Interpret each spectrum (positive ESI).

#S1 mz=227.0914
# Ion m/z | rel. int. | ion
105.034 | 30 | C7H5O+ (C4H10O4 lost)
109.099 | 7 | 
118.971 | 8 | 
142.088 | 7 | 
149.061 | 100 | C9H9O2+ (C2H6O3 lost)
150.062 | 10 | 
164.992 | 9 | 
169.130 | 10 | 
189.038 | 7 | 
205.018 | 8 | 
-> Ion formula C11H15O5+; adduct and structure open. Confidence 0.96. Observed at 43 s.

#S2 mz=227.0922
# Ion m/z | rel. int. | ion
77.037 | 9 | 
105.032 | 51 | C7H5O+ (C4H10O4 lost)
113.965 | 9 | 
123.084 | 10 | 
141.980 | 10 | 
149.061 | 100 | C9H9O2+ (C2H6O3 lost)
150.063 | 21 | 
151.111 | 15 | 
167.071 | 17 | C9H11O3+ (C2H4O2 lost)
191.928 | 9 | 
-> Ion formula C11H15O5+; adduct and structure open. Confidence 0.90. Observed at 50 s.

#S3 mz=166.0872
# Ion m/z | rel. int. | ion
84.960 | 26 | 
105.034 | 8 | C7H5O+ (C2H7NO lost)
120.081 | 100 | C8H10N+ (CH2O2 lost)
120.980 | 7 | 
121.084 | 28 | 
125.985 | 5 | 
131.045 | 5 | 
146.938 | 9 | 
149.059 | 6 | C9H9O2+ (NH3 lost)
166.087 | 22 | C9H12NO2+ precursor
-> C9H12NO2+; most likely C9H11NO2 as [M+H]+. No structure assigned. Confidence 0.93. Observed at 56 s.
Possible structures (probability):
Cinnamic acid, O=C(O)C=Cc1ccccc1 as [M+NH4]+ (0.13)
Phenylalanine, NC(Cc1ccccc1)C(=O)O as [M+H]+ (0.04)
something else (0.83)

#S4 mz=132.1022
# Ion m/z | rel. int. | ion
86.097 | 100 | C5H12N+ (CH2O2 lost)
91.946 | 6 | 
97.066 | 5 | C6H9O+ (H2O + NH3 lost)
102.024 | 9 | 
102.973 | 7 | 
103.054 | 7 | 
108.986 | 10 | 
113.060 | 14 | 
132.102 | 24 | C6H14NO2+ precursor
-> C6H14NO2+; most likely C6H13NO2 as [M+H]+. No structure assigned. Confidence 0.99. Observed at 56 s.
Possible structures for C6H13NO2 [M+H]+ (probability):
Isoleucine, CCC(C)C(N)C(=O)O (0.18)
Leucine, CC(C)CC(N)C(=O)O (0.05)
something else (0.77)

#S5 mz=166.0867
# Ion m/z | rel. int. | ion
103.054 | 7 | C8H7+ (CH5NO2 lost)
120.081 | 100 | C8H10N+ (CH2O2 lost)
121.084 | 12 | 
149.060 | 6 | C9H9O2+ (NH3 lost)
166.086 | 25 | C9H12NO2+ precursor
-> Ion formula C9H12NO2+; adduct and structure open. Likely class: Carboxylic acids and derivatives. Confidence 1.00. Observed at 58 s.

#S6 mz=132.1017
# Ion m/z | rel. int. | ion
79.018 | 6 | 
81.957 | 8 | 
84.957 | 7 | 
86.097 | 100 | C5H12N+ (CH2O2 lost)
86.953 | 10 | 
120.975 | 6 | 
132.102 | 26 | C6H14NO2+ precursor
-> C6H14NO2+; most likely C6H13NO2 as [M+H]+. No structure assigned. Confidence 0.98. Observed at 62 s.
Possible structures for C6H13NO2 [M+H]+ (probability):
Isoleucine, CCC(C)C(N)C(=O)O (0.21)
Leucine, CC(C)CC(N)C(=O)O (0.05)
something else (0.74)

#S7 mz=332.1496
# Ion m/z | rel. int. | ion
105.033 | 18 | C7H5O+ benzoyl
149.060 | 100 | C9H9O2+ (C9H13NO3 lost)
150.064 | 11 | 
-> Best structure, with high confidence: Diethylene glycol dibenzoate, O=C(OCCOCCOC(=O)c1ccccc1)c1ccccc1 (C18H18O5, [M+NH4]+). Confidence 0.97. Observed at 67 s.
Possible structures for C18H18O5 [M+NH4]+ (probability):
Diethylene glycol dibenzoate, O=C(OCCOCCOC(=O)c1ccccc1)c1ccccc1 (0.97)
something else (0.03)

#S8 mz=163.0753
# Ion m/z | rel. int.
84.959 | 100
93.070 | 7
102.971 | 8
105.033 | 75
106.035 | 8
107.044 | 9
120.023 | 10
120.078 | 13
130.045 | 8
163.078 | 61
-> Unknown. Observed at 71 s.

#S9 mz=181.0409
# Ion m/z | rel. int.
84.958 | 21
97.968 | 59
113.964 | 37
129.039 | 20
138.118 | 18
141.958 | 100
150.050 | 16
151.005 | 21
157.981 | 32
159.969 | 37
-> No confident match or formula. Observed at 108 s.

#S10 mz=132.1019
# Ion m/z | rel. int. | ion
86.096 | 100 | C5H12N+ (CH2O2 lost)
87.101 | 11 | 
102.970 | 19 | 
132.102 | 28 | C6H14NO2+ precursor
-> C6H14NO2+; most likely C6H13NO2 as [M+H]+. No structure assigned. Confidence 0.98. Observed at 116 s.
Possible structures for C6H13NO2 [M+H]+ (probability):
2-(propylamino)propanoic acid, CCCNC(C)C(=O)O (0.05)
Leucine, CC(C)CC(N)C(=O)O (0.05)
something else (0.90)

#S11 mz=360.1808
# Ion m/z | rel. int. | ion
81.067 | 8 | 
105.033 | 44 | C7H5O+
118.999 | 7 | 
121.002 | 7 | 
163.076 | 100 | C10H11O2+ (C10H15NO3 lost)
164.077 | 32 | 
196.861 | 7 | 
200.025 | 7 | 
272.064 | 10 | 
282.081 | 10 | 
-> Ion formula C20H26NO5+; adduct and structure open. Confidence 0.97. Observed at 141 s.

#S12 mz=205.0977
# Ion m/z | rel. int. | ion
118.065 | 12 | C8H8N+ (C3H5NO2 lost)
132.081 | 7 | C9H10N+ (C2H3NO2 lost)
143.074 | 6 | 
144.080 | 8 | C10H10N+ (CH3NO2 lost)
146.061 | 28 | C9H8NO+ (C2H5NO lost)
159.092 | 10 | C10H11N2+ (CH2O2 lost)
188.071 | 100 | C11H10NO2+ (NH3 lost)
189.074 | 10 | 
-> C11H12N2O2, [M+H]+: Tryptophan or an isomer (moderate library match). NC(Cc1c[nH]c2ccccc12)C(=O)O The spectrum does not separate it from O=C(O)CNCc1c[nH]c2ccccc12. Observed at 147 s.

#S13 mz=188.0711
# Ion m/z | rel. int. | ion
115.055 | 15 | C9H7+ (C2H3NO2 lost)
118.065 | 69 | C8H8N+ (C3H2O2 lost)
141.093 | 26 | 
142.066 | 17 | C10H8N+ (CH2O2 lost)
143.071 | 16 | 
144.081 | 29 | C10H10N+ (CO2 lost)
146.060 | 100 | C9H8NO+ (C2H2O lost)
165.037 | 11 | 
169.087 | 28 | 
188.070 | 80 | C11H10NO2+ precursor
-> Ion formula C11H10NO2+; adduct and structure open. Confidence 0.99. Observed at 147 s.

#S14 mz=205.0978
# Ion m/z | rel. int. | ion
118.065 | 13 | C8H8N+ (C3H5NO2 lost)
132.080 | 5 | C9H10N+ (C2H3NO2 lost)
143.074 | 7 | 
144.083 | 7 | 
146.060 | 20 | C9H8NO+ (C2H5NO lost)
159.092 | 6 | C10H11N2+ (CH2O2 lost)
170.061 | 5 | C11H8NO+ (H2O + NH3 lost)
188.071 | 100 | C11H10NO2+ (NH3 lost)
189.075 | 12 | 
205.098 | 4 | C11H13N2O2+ precursor
-> Neutral formula C11H12N2O2 ([M+H]+); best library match Tryptophan, SMILES NC(Cc1c[nH]c2ccccc12)C(=O)O. The spectrum does not separate it from O=C(O)CNCc1c[nH]c2ccccc12. Observed at 149 s.

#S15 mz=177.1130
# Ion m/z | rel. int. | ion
81.069 | 12 | C6H9+ (C2H8O4 lost)
95.085 | 7 | C7H11+ (CH6O4 lost)
97.064 | 55 | C6H9O+ (C2H8O3 lost)
123.080 | 8 | C8H11O+ (3 H2O lost)
141.092 | 100 | C8H13O2+ (2 H2O lost)
142.094 | 12 | 
159.103 | 6 | C8H15O3+ (H2O lost)
-> C8H17O4+; most likely C8H16O4 as [M+H]+. No structure assigned. Confidence 0.96. Observed at 149 s.
Possible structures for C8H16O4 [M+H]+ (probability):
CC(O)C1(O)CCC(O)OC1C (in silico) (0.08)
2,3-Dihydropyrenophorolic acid, CC(O)CCC(O)CCC(=O)O (0.04)
something else (0.88)

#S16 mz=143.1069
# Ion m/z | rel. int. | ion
83.085 | 7 | C6H11+ (C2H4O2 lost)
85.064 | 46 | C5H9O+ (C3H6O lost)
97.101 | 18 | C7H13+ (CH2O2 lost)
107.085 | 29 | C8H11+ (2 H2O lost)
125.096 | 100 | C8H13O+ (H2O lost)
143.107 | 89 | C8H15O2+ precursor
-> Ion formula C8H15O2+; adduct and structure open. Likely class: Lactones. Confidence 1.00. Observed at 154 s.

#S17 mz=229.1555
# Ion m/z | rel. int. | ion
86.097 | 89 | C5H12N+ (C6H9NO3 lost)
87.099 | 13 | 
116.071 | 100 | C5H10NO2+ (C6H11NO lost)
117.074 | 12 | 
132.101 | 9 | C6H14NO2+ (C5H7NO lost)
149.059 | 27 | 
153.053 | 8 | 
175.115 | 9 | 
185.166 | 8 | C10H21N2O+ (CO2 lost)
229.156 | 73 | C11H21N2O3+ precursor
-> C11H21N2O3+; most likely C11H20N2O3 as [M+H]+. No structure assigned. Confidence 0.93. Observed at 154 s.
Possible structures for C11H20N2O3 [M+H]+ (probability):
H-Ile-Pro-OH, CCC(C)C(N)C(=O)N1CCCC1C(=O)O (0.10)
Leucylproline, CC(C)CC(N)C(=O)N1CCCC1C(=O)O (0.08)
something else (0.82)

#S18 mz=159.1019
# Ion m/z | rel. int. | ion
79.055 | 17 | C6H7+ (C2H8O3 lost)
81.068 | 15 | 
95.086 | 26 | C7H11+ (CH2O2 + H2O lost)
97.065 | 72 | C6H9O+ (C2H6O2 lost)
113.098 | 26 | 
123.080 | 48 | C8H11O+ (2 H2O lost)
126.043 | 8 | 
137.040 | 11 | 
141.091 | 100 | C8H13O2+ (H2O lost)
159.102 | 18 | C8H15O3+ precursor
-> C8H15O3+; most likely C8H14O3 as [M+H]+. No structure assigned. Confidence 0.94. Observed at 157 s.
Possible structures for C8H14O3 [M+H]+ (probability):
7-keto-n-caprylic acid, CC(=O)CCCCCC(=O)O (0.10)
something else (0.90)

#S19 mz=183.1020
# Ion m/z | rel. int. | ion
93.070 | 24 | C7H9+ (C3H6O3 lost)
97.064 | 23 | C6H9O+ (C4H6O2 lost)
99.043 | 27 | C5H7O2+ (C5H8O lost)
119.086 | 16 | C9H11+ (CH2O2 + H2O lost)
123.080 | 24 | C8H11O+ (C2H4O2 lost)
125.060 | 90 | C7H9O2+ (C3H6O lost)
137.095 | 39 | C9H13O+ (CH2O2 lost)
155.108 | 28 | C9H15O2+ (CO lost)
165.092 | 66 | C10H13O2+ (H2O lost)
183.102 | 100 | C10H15O3+ precursor
-> Ion formula C10H15O3+; adduct and structure open. Confidence 1.00. Observed at 159 s.

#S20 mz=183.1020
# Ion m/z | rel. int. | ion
93.069 | 14 | C7H9+ (C3H6O3 lost)
95.085 | 15 | C7H11+ (C3H4O3 lost)
97.064 | 19 | C6H9O+ (C4H6O2 lost)
99.045 | 18 | C5H7O2+ (C5H8O lost)
123.080 | 23 | C8H11O+ (C2H4O2 lost)
125.060 | 80 | C7H9O2+ (C3H6O lost)
137.096 | 26 | C9H13O+ (CH2O2 lost)
155.107 | 20 | C9H15O2+ (CO lost)
165.091 | 86 | C10H13O2+ (H2O lost)
183.102 | 100 | C10H15O3+ precursor
-> Ion formula C10H15O3+; adduct and structure open. Confidence 1.00. Observed at 160 s.

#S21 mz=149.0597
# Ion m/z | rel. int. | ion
77.038 | 4 | C6H5+ (C3H4O2 lost)
79.017 | 4 | C5H3O+ (C4H6O lost)
81.069 | 5 | 
87.027 | 4 | 
95.050 | 10 | C6H7O+ (C3H2O lost)
99.083 | 4 | 
105.033 | 51 | C7H5O+ (C2H4O lost)
123.081 | 15 | 
131.977 | 4 | 
149.060 | 100 | C9H9O2+ precursor
-> C9H9O2+; most likely C9H8O2 as [M+H]+. No structure assigned. Confidence 0.90. Observed at 163 s.
Possible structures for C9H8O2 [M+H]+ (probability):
Vinyl benzoate, C=COC(=O)c1ccccc1 (0.13)
Cinnamic acid, O=C(O)C=Cc1ccccc1 (0.04)
something else (0.83)

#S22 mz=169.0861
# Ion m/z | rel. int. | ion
81.069 | 14 | C6H9+ (C3H4O3 lost)
95.084 | 19 | C7H11+ (C2H2O3 lost)
99.045 | 17 | C5H7O2+ (C4H6O lost)
105.069 | 15 | C8H9+ (CH2O2 + H2O lost)
109.066 | 39 | C7H9O+ (C2H4O2 lost)
111.044 | 22 | C6H7O2+ (C3H6O lost)
123.080 | 88 | C8H11O+ (CH2O2 lost)
125.060 | 27 | C7H9O2+ (C2H4O lost)
151.077 | 59 | 
169.085 | 100 | C9H13O3+ precursor
-> Ion formula C9H13O3+; adduct and structure open. Confidence 1.00. Observed at 164 s.
Possible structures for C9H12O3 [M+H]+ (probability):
3-methyl-2-(3-oxobutyl)-2H-furan-5-one, CC(=O)CCC1OC(=O)C=C1C (0.09)
Epoxyoxophorone, CC1(C)CC(=O)C2OC2(C)C1=O (0.04)
2-(3-oxobutyl)cyclopentane-1,3-dione, CC(=O)CCC1C(=O)CCC1=O (0.03)
CC(=O)CCC1=C(C)COC1=O (in silico) (0.03)
something else (0.81)

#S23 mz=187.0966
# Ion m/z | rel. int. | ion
79.054 | 15 | C6H7+ (C3H8O4 lost)
81.068 | 15 | 
95.085 | 16 | C7H11+ (C2H4O4 lost)
105.072 | 9 | 
122.071 | 8 | 
123.081 | 100 | C8H11O+ (CH2O2 + H2O lost)
141.090 | 31 | C8H13O2+ (CH2O2 lost)
151.078 | 25 | 
169.089 | 35 | 
187.094 | 21 | 
-> C9H15O4+; most likely C9H14O4 as [M+H]+. No structure assigned. Confidence 0.93. Observed at 165 s.
Possible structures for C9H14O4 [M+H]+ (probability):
3-(7-oxooxepan-2-yl)propanoic acid, O=C(O)CCC1CCCCC(=O)O1 (0.06)
something else (0.94)

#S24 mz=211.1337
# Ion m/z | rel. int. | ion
95.049 | 18 | C6H7O+ (C6H12O2 lost)
99.040 | 14 | 
105.033 | 67 | C7H5O+ (C5H14O2 lost)
109.063 | 15 | 
149.061 | 100 | C9H9O2+ (C3H10O lost)
150.060 | 18 | 
153.092 | 20 | C9H13O2+ (C3H6O lost)
193.083 | 24 | 
195.096 | 12 | 
211.132 | 15 | C12H19O3+ precursor
-> Ion formula C12H19O3+; adduct and structure open. Confidence 0.95. Observed at 166 s.

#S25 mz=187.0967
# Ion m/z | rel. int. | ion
79.053 | 11 | C6H7+ (C3H8O4 lost)
81.070 | 15 | C6H9+ (C3H6O4 lost)
84.959 | 6 | 
95.085 | 30 | C7H11+ (C2H4O4 lost)
123.080 | 100 | C8H11O+ (CH2O2 + H2O lost)
124.085 | 8 | 
141.091 | 26 | C8H13O2+ (CH2O2 lost)
151.076 | 27 | C9H11O2+ (2 H2O lost)
169.086 | 21 | C9H13O3+ (H2O lost)
187.096 | 32 | C9H15O4+ precursor
-> Ion formula C9H15O4+; adduct and structure open. Confidence 1.00. Observed at 166 s.

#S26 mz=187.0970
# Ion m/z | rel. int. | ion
79.054 | 11 | C6H7+ (C3H8O4 lost)
81.070 | 24 | C6H9+ (C3H6O4 lost)
95.085 | 32 | C7H11+ (C2H4O4 lost)
105.069 | 11 | C8H9+ (CH6O4 lost)
123.080 | 100 | C8H11O+ (CH2O2 + H2O lost)
124.082 | 10 | 
141.091 | 31 | C8H13O2+ (CH2O2 lost)
151.076 | 33 | C9H11O2+ (2 H2O lost)
169.087 | 29 | C9H13O3+ (H2O lost)
187.097 | 41 | C9H15O4+ precursor
-> Ion formula C9H15O4+; adduct and structure open. Confidence 1.00. Observed at 167 s.

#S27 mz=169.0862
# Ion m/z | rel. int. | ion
79.054 | 35 | C6H7+ (C3H6O3 lost)
81.071 | 56 | C6H9+ (C3H4O3 lost)
95.086 | 80 | C7H11+ (C2H2O3 lost)
109.065 | 49 | C7H9O+ (C2H4O2 lost)
123.081 | 100 | C8H11O+ (CH2O2 lost)
141.090 | 26 | 
147.048 | 29 | 
151.076 | 54 | C9H11O2+ (H2O lost)
153.091 | 41 | 
169.086 | 83 | C9H13O3+ precursor
-> Ion formula C9H13O3+; adduct and structure open. Confidence 1.00. Observed at 167 s.

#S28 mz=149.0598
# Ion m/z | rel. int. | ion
77.038 | 3 | C6H5+ (C3H4O2 lost)
91.054 | 2 | C7H7+ (C2H2O2 lost)
92.059 | 4 | 
105.034 | 35 | C7H5O+ (C2H4O lost)
106.035 | 7 | 
107.024 | 2 | 
113.971 | 4 | 
121.063 | 3 | 
123.077 | 2 | 
149.060 | 100 | C9H9O2+ precursor
-> C9H9O2+; most likely C9H8O2 as [M+H]+. No structure assigned. Confidence 0.92. Observed at 168 s.
Possible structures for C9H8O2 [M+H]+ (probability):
Cinnamic acid, O=C(O)C=Cc1ccccc1 (0.07)
Vinyl benzoate, C=COC(=O)c1ccccc1 (0.04)
something else (0.89)

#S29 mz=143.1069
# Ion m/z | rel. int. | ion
79.053 | 11 | C6H7+ (C2H8O2 lost)
83.049 | 8 | C5H7O+ (C3H8O lost)
83.085 | 41 | C6H11+ (C2H4O2 lost)
85.064 | 25 | C5H9O+ (C3H6O lost)
97.101 | 83 | C7H13+ (CH2O2 lost)
101.061 | 8 | C5H9O2+ (C3H6 lost)
101.095 | 11 | C6H13O+ (C2H2O lost)
107.085 | 7 | C8H11+ (2 H2O lost)
125.096 | 100 | C8H13O+ (H2O lost)
143.107 | 27 | C8H15O2+ precursor
-> Ion formula C8H15O2+; adduct and structure open. Confidence 1.00. Observed at 171 s.

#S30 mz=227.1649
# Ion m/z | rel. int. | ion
99.044 | 22 | C5H7O2+ (C8H16O lost)
109.102 | 82 | C8H13+ (C5H10O3 lost)
123.082 | 36 | 
125.096 | 23 | C8H13O+ (C5H10O2 lost)
127.111 | 67 | C8H15O+ (C5H8O2 lost)
151.111 | 79 | C10H15O+ (C3H8O2 lost)
169.121 | 21 | 
191.145 | 32 | 
209.155 | 100 | C13H21O2+ (H2O lost)
210.158 | 24 | 
-> Ion formula C13H23O3+; adduct and structure open. Confidence 1.00. Observed at 174 s.

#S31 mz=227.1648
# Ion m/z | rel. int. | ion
99.044 | 18 | C5H7O2+ (C8H16O lost)
109.101 | 77 | C8H13+ (C5H10O3 lost)
123.081 | 38 | C8H11O+ (C5H12O2 lost)
125.097 | 28 | C8H13O+ (C5H10O2 lost)
127.112 | 59 | C8H15O+ (C5H8O2 lost)
149.132 | 18 | C11H17+ (C2H6O3 lost)
151.112 | 31 | C10H15O+ (C3H8O2 lost)
191.144 | 32 | C13H19O+ (2 H2O lost)
209.154 | 100 | C13H21O2+ (H2O lost)
227.165 | 16 | C13H23O3+ precursor
-> Ion formula C13H23O3+; adduct and structure open. Confidence 1.00. Observed at 175 s.

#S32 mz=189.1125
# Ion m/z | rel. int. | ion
83.084 | 28 | C6H11+ (C3H6O4 lost)
97.101 | 63 | C7H13+ (C2H4O4 lost)
107.085 | 13 | C8H11+ (CH6O4 lost)
125.096 | 98 | C8H13O+ (CH2O2 + H2O lost)
126.098 | 6 | 
143.108 | 10 | C8H15O2+ (CH2O2 lost)
153.092 | 10 | C9H13O2+ (2 H2O lost)
171.101 | 51 | C9H15O3+ (H2O lost)
172.104 | 9 | 
189.112 | 100 | C9H17O4+ precursor
-> C9H16O4, seen as [M+H]+. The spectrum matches Azelaic acid, O=C(O)CCCCCCCC(=O)O (MSI level 2). Observed at 178 s.

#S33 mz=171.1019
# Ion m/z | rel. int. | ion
79.053 | 10 | 
81.070 | 9 | C6H9+ (C3H6O3 lost)
83.085 | 52 | C6H11+ (C3H4O3 lost)
97.101 | 100 | C7H13+ (C2H2O3 lost)
98.103 | 8 | 
107.084 | 23 | C8H11+ (CH2O2 + H2O lost)
111.080 | 6 | C7H11O+ (C2H4O2 lost)
125.096 | 69 | C8H13O+ (CH2O2 lost)
155.108 | 6 | 
171.103 | 10 | C9H15O3+ precursor
-> Ion formula C9H15O3+; adduct and structure open. Confidence 1.00. Observed at 178 s.

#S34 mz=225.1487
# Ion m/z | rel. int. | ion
123.081 | 23 | C8H11O+ (C5H10O2 lost)
137.097 | 55 | C9H13O+ (C4H8O2 lost)
149.096 | 30 | C10H13O+ (C3H8O2 lost)
165.130 | 21 | 
171.080 | 16 | 
189.092 | 41 | 
189.124 | 21 | 
207.102 | 21 | 
207.138 | 100 | C13H19O2+ (H2O lost)
225.145 | 30 | 
-> Ion formula C13H21O3+; adduct and structure open. Confidence 0.97. Observed at 180 s.

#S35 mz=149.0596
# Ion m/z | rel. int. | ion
77.039 | 8 | C6H5+ (C3H4O2 lost)
88.022 | 3 | 
105.033 | 49 | C7H5O+ (C2H4O lost)
105.070 | 3 | C8H9+ (CO2 lost)
106.909 | 3 | 
117.035 | 4 | 
124.049 | 3 | 
126.060 | 4 | 
131.090 | 4 | 
149.060 | 100 | C9H9O2+ precursor
-> Ion formula C9H9O2+; adduct and structure open. May be an in-source fragment. Confidence 1.00. Observed at 181 s.

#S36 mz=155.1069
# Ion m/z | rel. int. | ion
85.028 | 33 | C4H5O2+ (C5H10 lost)
93.070 | 24 | C7H9+ (C2H6O2 lost)
95.085 | 100 | C7H11+ (C2H4O2 lost)
99.080 | 29 | C6H11O+ (C3H4O lost)
101.059 | 9 | C5H9O2+ (C4H6 lost)
109.101 | 63 | C8H13+ (CH2O2 lost)
119.086 | 21 | C9H11+ (2 H2O lost)
127.111 | 17 | C8H15O+ (CO lost)
137.096 | 22 | C9H13O+ (H2O lost)
155.107 | 82 | C9H15O2+ precursor
-> Ion formula C9H15O2+; adduct and structure open. Confidence 1.00. Observed at 190 s.

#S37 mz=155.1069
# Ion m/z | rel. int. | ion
85.028 | 27 | C4H5O2+ (C5H10 lost)
93.070 | 20 | C7H9+ (C2H6O2 lost)
95.085 | 98 | C7H11+ (C2H4O2 lost)
99.080 | 22 | C6H11O+ (C3H4O lost)
109.101 | 63 | C8H13+ (CH2O2 lost)
113.060 | 13 | C6H9O2+ (C3H6 lost)
119.085 | 16 | C9H11+ (2 H2O lost)
127.112 | 10 | C8H15O+ (CO lost)
137.096 | 35 | C9H13O+ (H2O lost)
155.107 | 100 | C9H15O2+ precursor
-> Ion formula C9H15O2+; adduct and structure open. Confidence 1.00. Observed at 191 s.

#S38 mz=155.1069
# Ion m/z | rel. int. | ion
85.028 | 26 | C4H5O2+ (C5H10 lost)
93.069 | 15 | C7H9+ (C2H6O2 lost)
95.085 | 100 | C7H11+ (C2H4O2 lost)
97.065 | 8 | C6H9O+ (C3H6O lost)
99.080 | 22 | C6H11O+ (C3H4O lost)
109.102 | 48 | C8H13+ (CH2O2 lost)
119.086 | 24 | C9H11+ (2 H2O lost)
127.112 | 10 | C8H15O+ (CO lost)
137.095 | 48 | C9H13O+ (H2O lost)
155.107 | 76 | C9H15O2+ precursor
-> Ion formula C9H15O2+; adduct and structure open. Confidence 1.00. Observed at 199 s.

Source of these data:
Sample origin: Homo sapiens
Mass spectrometer: maXis
This injection: recent antibiotic use: <1 week; extract: ethanol extraction; material: stool
Title: CMI - UVA Fecal Metabolomics 10.11.2018
MassIVE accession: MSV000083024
